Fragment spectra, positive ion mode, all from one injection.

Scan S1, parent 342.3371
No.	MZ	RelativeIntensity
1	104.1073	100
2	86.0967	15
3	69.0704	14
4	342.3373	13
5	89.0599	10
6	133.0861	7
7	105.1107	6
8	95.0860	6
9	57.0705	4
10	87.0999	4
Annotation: Peaks explained: 104.1073 C5H14NO+, 86.0967 C5H12N+. Likely formula C21H43NO2 ([M+H]+, ion C21H44NO2+). Eluted at 6.7 min.
Chance of each structure for C21H43NO2 [M+H]+: N-[(2R)-1-hydroxy-3-methylbutan-2-yl]hexadecanamide, CCCCCCCCCCCCCCCC(=O)NC(CO)C(C)C: 0.30; other: 0.70

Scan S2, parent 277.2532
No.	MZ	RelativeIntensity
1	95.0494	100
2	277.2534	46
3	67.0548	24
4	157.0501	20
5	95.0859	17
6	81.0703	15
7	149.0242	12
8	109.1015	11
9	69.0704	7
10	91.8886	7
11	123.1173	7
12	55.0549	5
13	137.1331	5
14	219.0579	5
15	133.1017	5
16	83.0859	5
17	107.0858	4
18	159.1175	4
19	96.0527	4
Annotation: The ion is C19H33O+. Eluted at 6.7 min.

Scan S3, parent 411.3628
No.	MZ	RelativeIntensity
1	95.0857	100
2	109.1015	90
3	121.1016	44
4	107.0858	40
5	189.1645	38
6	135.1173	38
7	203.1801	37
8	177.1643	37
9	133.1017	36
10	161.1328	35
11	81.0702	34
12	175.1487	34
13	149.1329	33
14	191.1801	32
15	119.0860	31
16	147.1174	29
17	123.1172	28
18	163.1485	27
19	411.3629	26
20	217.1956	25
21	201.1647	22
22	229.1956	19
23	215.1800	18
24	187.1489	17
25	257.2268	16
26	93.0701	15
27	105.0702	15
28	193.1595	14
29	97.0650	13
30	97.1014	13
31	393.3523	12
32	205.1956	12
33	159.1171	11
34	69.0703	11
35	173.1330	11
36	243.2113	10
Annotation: Main product ions: 109.1015 C8H13+, 95.0857 C7H11+. The ion is C29H47O+. Eluted at 6.7 min.

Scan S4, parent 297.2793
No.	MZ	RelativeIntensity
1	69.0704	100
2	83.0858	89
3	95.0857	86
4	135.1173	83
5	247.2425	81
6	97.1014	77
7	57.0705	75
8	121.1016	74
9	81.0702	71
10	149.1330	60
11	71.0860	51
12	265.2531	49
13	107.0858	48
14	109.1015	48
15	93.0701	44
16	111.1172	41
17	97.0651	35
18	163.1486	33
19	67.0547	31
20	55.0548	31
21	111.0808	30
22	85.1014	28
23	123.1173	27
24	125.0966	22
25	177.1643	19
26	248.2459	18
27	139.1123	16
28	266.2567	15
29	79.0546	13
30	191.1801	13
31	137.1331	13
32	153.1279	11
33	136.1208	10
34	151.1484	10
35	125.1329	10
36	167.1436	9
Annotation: The ion is C19H37O2+. Eluted at 6.7 min.

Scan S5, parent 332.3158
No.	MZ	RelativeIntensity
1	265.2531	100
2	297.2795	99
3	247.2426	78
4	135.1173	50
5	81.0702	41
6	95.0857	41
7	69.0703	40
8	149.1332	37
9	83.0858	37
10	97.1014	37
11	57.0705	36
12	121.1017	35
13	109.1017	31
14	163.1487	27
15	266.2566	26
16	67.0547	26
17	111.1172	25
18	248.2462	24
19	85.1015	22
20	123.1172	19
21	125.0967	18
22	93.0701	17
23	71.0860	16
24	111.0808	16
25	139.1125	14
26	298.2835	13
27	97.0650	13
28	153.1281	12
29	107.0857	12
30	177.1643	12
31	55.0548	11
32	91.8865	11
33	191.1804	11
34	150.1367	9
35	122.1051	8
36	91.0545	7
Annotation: Fragments: 297.2795 C19H37O2+, 265.2531 C18H33O+, 247.2426 C18H31+. The ion is C19H42NO3+. Class: Fatty Acyls. Eluted at 6.7 min.

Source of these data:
Organism: Homo sapiens
Acquired on: Q Exactive
Run details: material form: lyophilized; treatment: vegan diet; extract: methanol-water (1:1); method: Q Exactive, C18 reverse phase, positive mode; material: feces
Study: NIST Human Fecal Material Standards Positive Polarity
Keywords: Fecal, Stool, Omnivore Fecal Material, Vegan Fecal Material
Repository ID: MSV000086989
